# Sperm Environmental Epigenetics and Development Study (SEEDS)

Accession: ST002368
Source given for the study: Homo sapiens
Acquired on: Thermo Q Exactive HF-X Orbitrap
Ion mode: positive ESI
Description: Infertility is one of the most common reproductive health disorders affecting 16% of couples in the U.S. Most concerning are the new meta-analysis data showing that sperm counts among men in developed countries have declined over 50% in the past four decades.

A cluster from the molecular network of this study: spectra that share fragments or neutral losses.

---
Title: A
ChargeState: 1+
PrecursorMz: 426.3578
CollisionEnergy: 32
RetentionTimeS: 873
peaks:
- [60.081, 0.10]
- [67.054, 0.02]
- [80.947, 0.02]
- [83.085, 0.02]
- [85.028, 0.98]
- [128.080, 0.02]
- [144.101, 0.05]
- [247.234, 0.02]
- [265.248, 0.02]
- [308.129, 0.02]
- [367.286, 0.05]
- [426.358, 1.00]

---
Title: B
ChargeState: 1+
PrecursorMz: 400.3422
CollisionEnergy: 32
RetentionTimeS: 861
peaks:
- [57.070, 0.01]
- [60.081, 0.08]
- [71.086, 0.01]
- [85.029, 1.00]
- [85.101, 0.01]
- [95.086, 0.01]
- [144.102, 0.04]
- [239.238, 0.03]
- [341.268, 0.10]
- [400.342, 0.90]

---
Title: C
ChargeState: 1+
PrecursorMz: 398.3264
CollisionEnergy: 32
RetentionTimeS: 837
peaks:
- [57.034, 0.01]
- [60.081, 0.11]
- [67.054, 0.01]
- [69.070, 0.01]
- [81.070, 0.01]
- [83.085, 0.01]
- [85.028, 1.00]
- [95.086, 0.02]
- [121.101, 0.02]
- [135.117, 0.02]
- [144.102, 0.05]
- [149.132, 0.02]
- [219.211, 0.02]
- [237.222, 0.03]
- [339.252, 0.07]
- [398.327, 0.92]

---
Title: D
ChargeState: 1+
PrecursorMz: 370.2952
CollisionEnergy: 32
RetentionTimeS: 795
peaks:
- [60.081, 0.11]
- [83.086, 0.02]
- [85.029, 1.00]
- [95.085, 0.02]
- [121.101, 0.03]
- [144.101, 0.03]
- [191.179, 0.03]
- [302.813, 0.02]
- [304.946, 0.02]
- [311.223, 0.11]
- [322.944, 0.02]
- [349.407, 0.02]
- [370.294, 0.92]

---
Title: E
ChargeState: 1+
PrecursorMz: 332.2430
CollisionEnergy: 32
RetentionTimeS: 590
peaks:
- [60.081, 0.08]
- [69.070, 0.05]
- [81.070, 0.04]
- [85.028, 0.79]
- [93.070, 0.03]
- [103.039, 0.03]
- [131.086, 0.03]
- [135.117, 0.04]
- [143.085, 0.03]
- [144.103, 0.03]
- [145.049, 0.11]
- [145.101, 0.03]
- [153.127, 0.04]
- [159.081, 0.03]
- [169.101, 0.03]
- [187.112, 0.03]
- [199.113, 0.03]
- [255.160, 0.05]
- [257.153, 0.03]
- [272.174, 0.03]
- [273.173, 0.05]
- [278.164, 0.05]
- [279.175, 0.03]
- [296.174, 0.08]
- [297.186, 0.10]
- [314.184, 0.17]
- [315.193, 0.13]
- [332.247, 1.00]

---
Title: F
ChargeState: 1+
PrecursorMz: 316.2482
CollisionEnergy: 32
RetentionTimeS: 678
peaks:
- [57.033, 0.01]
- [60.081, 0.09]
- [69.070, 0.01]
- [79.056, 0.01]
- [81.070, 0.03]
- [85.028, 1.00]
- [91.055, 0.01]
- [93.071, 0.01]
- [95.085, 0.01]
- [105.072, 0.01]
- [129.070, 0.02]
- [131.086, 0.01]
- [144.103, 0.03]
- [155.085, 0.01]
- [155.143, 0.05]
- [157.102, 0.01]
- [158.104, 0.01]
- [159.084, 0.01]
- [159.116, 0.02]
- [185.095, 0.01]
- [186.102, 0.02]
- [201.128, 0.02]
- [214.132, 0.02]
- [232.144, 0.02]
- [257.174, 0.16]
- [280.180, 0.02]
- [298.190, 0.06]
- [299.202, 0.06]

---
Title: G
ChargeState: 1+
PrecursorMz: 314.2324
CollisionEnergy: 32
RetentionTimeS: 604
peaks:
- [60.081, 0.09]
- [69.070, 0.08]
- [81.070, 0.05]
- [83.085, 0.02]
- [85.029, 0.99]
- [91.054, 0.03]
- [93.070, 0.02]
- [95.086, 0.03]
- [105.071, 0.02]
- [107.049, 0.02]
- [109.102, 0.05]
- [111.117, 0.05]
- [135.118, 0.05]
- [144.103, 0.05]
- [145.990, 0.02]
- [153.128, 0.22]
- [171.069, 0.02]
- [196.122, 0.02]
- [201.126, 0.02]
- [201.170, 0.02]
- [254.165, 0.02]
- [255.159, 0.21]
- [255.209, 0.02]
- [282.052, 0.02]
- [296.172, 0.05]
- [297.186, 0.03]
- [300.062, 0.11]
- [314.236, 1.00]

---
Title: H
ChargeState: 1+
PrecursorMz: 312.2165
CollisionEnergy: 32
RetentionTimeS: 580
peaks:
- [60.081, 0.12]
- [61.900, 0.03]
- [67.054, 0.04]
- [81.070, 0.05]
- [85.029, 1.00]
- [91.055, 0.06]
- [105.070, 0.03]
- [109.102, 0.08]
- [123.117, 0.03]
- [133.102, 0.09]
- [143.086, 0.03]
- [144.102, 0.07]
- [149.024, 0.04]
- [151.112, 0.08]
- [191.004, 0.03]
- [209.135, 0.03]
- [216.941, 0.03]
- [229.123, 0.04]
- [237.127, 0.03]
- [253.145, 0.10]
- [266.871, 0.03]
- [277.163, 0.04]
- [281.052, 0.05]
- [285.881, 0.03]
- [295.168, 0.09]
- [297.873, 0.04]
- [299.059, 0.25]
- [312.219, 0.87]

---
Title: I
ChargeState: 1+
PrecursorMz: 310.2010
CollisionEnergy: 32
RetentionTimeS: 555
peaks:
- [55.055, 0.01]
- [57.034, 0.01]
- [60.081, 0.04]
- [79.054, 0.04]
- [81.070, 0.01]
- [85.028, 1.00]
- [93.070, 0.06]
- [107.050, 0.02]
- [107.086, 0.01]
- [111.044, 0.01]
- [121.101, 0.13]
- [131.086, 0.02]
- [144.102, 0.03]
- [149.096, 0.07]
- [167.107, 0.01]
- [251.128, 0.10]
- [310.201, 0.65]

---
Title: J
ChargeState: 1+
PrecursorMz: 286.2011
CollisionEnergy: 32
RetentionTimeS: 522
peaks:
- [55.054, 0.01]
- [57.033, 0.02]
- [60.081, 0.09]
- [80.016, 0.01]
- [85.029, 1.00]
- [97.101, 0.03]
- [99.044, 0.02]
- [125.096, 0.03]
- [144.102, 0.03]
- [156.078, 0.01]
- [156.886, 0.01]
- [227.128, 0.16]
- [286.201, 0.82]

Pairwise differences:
F to B: +84.094, +C6H12
G to F: +2.016, +H2
F to E: +15.995, +O
C to B: +2.016, +H2
B to A: +26.016, +C2H2
H to G: +2.016, +H2
D to C: +28.031, +C2H4
J to C: +112.125, +C8H16
I to C: +88.125, +C6H16

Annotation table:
F: Lipid CAR 10:0 (C17H33NO4, [M+H]+), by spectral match. Compound class: acylcarnitine.
B: Ion formula C23H46NO4+; adduct and structure open. Class: Fatty Acyls.
G: Main product ions: 255.159 C14H23O4+, 153.128 C10H17O+, 85.029 C4H5O2+, 60.081 C3H10N+. Fragments are those of a acylcarnitine. Mass fits CAR 10:1, C17H31NO4, as [M+H]+. The chain is known only by its carbons and double bonds.
E: Fragment formulas: 85.028 C4H5O2+, 60.081 C3H10N+. Fragments are those of a acylcarnitine. Mass fits CAR 10:0;O, C17H33NO5, as [M+H]+.
C: Fragment formulas: 339.252 C20H35O4+, 144.102 C7H14NO2+, 85.028 C4H5O2+, 60.081 C3H10N+. Ion formula C23H44NO4+; adduct and structure open. Class: Fatty Acyls. Estimated probability 1.00.
A: Level 3: CAR 18:1 | C25H47NO4 | [M+H]+. Double-bond position and branching are not determined.
H: Main product ions: 133.102 C10H13+, 85.029 C4H5O2+, 60.081 C3H10N+. Fragments are those of a acylcarnitine. Mass fits CAR 10:2, C17H29NO4, as [M+H]+.
D: Lipid: CAR 14:1 (C21H39NO4, [M+H]+). The chain is known only by its carbons and double bonds.
J: Ion formula C15H28NO4+; adduct and structure open. Class: Fatty Acyls.
I: Lipid: CAR 10:3 (C17H27NO4, [M+H]+).
